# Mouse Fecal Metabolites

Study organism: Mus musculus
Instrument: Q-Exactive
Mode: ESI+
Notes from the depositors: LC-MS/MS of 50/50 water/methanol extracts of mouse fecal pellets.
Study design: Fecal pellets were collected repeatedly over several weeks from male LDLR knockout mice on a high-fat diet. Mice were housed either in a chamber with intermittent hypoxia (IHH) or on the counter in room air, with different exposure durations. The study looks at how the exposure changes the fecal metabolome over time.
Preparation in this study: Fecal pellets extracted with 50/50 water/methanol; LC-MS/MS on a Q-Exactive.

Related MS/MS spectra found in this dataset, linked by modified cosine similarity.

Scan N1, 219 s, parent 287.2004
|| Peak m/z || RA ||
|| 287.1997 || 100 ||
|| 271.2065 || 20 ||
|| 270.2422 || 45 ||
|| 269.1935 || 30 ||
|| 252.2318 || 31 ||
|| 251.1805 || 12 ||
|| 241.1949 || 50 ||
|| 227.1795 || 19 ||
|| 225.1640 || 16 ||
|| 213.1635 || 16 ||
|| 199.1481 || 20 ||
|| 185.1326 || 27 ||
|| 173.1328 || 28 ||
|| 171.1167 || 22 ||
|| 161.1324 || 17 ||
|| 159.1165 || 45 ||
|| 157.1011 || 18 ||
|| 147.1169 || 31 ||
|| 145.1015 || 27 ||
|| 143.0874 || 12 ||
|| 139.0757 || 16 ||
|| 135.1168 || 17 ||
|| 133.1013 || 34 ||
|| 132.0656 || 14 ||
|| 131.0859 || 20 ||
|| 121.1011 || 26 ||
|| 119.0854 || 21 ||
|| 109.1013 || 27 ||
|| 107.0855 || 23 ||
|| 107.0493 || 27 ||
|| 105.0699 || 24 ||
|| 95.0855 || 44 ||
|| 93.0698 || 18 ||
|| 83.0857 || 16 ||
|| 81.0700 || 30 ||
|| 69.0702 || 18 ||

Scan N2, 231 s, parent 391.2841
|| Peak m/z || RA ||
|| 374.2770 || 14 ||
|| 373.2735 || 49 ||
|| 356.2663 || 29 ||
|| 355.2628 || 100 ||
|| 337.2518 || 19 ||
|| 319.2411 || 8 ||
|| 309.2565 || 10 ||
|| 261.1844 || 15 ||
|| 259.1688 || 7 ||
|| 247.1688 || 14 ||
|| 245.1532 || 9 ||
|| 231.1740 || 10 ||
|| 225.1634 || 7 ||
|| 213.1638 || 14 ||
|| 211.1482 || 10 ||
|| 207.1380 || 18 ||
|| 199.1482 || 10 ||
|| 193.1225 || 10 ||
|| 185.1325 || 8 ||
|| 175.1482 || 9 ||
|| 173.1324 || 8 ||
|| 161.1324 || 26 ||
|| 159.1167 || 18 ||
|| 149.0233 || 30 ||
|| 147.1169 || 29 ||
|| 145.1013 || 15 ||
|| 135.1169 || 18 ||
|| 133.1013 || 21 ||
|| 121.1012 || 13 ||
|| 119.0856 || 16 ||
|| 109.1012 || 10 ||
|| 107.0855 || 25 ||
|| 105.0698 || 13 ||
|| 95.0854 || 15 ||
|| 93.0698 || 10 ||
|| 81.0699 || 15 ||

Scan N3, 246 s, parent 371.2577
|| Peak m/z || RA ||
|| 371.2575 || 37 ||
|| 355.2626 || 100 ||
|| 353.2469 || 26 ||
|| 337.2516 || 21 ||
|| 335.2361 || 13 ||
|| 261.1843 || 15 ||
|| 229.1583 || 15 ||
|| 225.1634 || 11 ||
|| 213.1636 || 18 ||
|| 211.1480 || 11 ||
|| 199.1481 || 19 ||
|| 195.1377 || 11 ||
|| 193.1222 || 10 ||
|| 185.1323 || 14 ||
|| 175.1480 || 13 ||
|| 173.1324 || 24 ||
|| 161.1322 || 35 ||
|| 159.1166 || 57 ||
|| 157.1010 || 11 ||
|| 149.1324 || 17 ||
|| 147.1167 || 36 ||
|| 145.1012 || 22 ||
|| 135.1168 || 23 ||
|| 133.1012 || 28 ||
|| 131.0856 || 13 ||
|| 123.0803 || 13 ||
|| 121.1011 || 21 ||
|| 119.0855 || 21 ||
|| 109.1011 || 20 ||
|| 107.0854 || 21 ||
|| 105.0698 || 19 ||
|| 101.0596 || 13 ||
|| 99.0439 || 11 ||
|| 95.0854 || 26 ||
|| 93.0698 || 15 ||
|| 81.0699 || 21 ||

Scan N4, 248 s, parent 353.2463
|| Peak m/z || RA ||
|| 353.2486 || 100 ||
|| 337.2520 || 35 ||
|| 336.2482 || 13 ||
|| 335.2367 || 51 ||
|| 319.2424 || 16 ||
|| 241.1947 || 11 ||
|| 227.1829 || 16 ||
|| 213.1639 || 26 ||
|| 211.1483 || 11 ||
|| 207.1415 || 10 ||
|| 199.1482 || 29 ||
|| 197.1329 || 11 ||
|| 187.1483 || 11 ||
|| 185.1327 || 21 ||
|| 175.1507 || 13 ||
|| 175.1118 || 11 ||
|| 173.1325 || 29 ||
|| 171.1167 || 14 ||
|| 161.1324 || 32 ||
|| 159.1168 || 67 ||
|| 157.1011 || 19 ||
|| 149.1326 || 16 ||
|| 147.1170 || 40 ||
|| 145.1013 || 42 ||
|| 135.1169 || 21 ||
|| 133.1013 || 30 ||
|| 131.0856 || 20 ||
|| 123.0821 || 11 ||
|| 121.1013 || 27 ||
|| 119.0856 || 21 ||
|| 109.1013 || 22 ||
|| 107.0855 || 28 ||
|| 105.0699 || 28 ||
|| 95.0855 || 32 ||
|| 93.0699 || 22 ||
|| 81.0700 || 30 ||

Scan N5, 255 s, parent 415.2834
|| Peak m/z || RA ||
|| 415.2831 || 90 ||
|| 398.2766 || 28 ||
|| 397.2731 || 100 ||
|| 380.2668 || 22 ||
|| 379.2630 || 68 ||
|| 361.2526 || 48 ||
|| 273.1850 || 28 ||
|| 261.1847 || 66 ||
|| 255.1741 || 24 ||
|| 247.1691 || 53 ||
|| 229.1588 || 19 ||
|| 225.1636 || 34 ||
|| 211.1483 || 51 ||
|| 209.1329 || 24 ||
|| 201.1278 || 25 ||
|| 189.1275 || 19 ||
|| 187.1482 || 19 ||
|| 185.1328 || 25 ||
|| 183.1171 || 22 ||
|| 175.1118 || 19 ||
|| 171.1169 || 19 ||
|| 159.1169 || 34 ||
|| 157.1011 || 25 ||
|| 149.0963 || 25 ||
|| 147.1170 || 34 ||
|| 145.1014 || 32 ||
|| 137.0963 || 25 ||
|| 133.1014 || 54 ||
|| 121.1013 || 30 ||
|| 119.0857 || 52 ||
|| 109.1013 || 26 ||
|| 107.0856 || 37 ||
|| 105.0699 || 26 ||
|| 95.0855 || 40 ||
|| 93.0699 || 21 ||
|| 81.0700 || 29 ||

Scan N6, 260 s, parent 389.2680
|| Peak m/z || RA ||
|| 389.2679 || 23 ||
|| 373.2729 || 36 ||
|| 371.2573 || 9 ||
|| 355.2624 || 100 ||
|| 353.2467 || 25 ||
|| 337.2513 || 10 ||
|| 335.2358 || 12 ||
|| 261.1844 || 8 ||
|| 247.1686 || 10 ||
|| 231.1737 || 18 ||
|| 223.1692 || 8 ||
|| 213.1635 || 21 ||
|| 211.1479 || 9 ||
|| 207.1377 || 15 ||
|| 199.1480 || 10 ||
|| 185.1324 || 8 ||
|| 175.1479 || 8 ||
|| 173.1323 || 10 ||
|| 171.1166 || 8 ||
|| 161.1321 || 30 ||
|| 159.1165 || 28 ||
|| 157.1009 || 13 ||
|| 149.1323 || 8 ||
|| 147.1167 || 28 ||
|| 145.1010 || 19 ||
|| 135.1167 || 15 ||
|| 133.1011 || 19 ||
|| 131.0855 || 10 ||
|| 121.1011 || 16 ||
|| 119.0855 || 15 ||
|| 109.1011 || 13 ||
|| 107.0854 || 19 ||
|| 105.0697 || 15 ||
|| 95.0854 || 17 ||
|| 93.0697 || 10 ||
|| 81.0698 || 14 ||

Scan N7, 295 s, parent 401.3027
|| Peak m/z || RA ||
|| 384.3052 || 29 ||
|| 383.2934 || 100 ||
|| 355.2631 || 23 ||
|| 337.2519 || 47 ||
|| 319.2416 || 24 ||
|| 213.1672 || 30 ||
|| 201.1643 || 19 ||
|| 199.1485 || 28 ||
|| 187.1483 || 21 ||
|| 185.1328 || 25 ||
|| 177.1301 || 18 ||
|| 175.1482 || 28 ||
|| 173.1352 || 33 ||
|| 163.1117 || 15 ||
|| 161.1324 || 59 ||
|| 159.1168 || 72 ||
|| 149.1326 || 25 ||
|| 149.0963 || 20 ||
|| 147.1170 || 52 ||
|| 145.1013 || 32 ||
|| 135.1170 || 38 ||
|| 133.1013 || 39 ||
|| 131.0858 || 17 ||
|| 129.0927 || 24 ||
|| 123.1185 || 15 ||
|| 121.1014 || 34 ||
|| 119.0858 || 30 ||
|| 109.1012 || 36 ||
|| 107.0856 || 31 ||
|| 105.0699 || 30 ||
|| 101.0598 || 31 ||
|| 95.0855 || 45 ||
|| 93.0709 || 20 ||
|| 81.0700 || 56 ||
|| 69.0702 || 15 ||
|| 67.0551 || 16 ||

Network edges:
N6 to N2: +2.0161, +H2
N2 to N5: +23.9993, +C2
N3 to N6: +18.0103, +H2O
N4 to N3: +18.0114, +H2O
N4 to N7: +48.0565, +C2H8O
N1 to N4: +66.0459, +C5H6

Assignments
N2: Losses: H2O (water) to 373.2735, H4O2 (two waters) to 355.2628. C24H40O5, seen as [M+H-H2O]+. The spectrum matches cholic acid, CC(CCC(=O)O)C1CCC2C3C(O)CC4CC(O)CCC4(C)C3CC(O)C12C (MSI level 2). The spectrum does not separate it from 1,3,12-Trihydroxycholan-24-oic acid (CC(CCC(=O)O)C1CCC2C3CCC4CC(O)CC(O)C4(C)C3CC(O)C12C). (Lipids and lipid-like molecules / Steroids and steroid derivatives)
N6: Fragment formulas: 353.2467 C24H33O2+, 161.1321 C12H17+, 159.1165 C12H15+, 147.1167 C11H15+. Level 3: related to the [M+H-2H2O]+ ion of Muricholic acid, CC(CCC(=O)O)C1CCC2C3C(O)C(O)C4CC(O)CCC4(C)C3CCC12C, with +O (+15.9949 Da). Ion formula C24H37O4+. Most simply an extra oxygen (hydroxylated or oxidized form), position undetermined. The link is tentative.
N5: Level 3: related to the [M+H-2H2O]+ ion of 3-Dehydrocholic acid, CC(CCC(=O)O)C1CCC2C3C(O)CC4CC(=O)CCC4(C)C3CC(O)C12C, with +C2H4O (+44.0262 Da). Ion formula C26H39O4+. The scaffold is a hypothesis.
N3: Peaks explained: 161.1322 C12H17+, 159.1166 C12H15+, 147.1167 C11H15+. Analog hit: 1beta,3alpha,7alpha-Trihydroxy-5beta-cholan-24-oic Acid | CC(CCC(=O)O)C1CCC2C3C(O)CC4CC(O)CC(O)C4(C)C3CCC12C | [M+H-2H2O]+ | delta -2.0157 | -H2. Ion formula C24H35O3+. The link is tentative.
N4: Assigned ions: 335.2367 C24H31O+, 159.1168 C12H15+, 147.1170 C11H15+, 145.1013 C11H13+. Composition C24H33O2+; not identified further. Confidence 0.98.
N7: Fragment formulas: 383.2934 C26H39O2+, 337.2519 C24H33O+, 161.1324 C12H17+, 159.1168 C12H15+, 147.1170 C11H15+, 81.0700 C6H9+. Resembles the [M+H-2H2O]+ spectrum of Muricholic acid (CC(CCC(=O)O)C1CCC2C3C(O)C(O)C4CC(O)CCC4(C)C3CCC12C, m/z 373.2737); the precursor differs by +C2H4. That gives C26H41O3+. Treat the relationship as a lead only.
N1: Fragment formulas: 241.1949 C18H25+, 159.1165 C12H15+, 95.0855 C7H11+. Composition C19H27O2+; not identified further. Confidence 1.00.
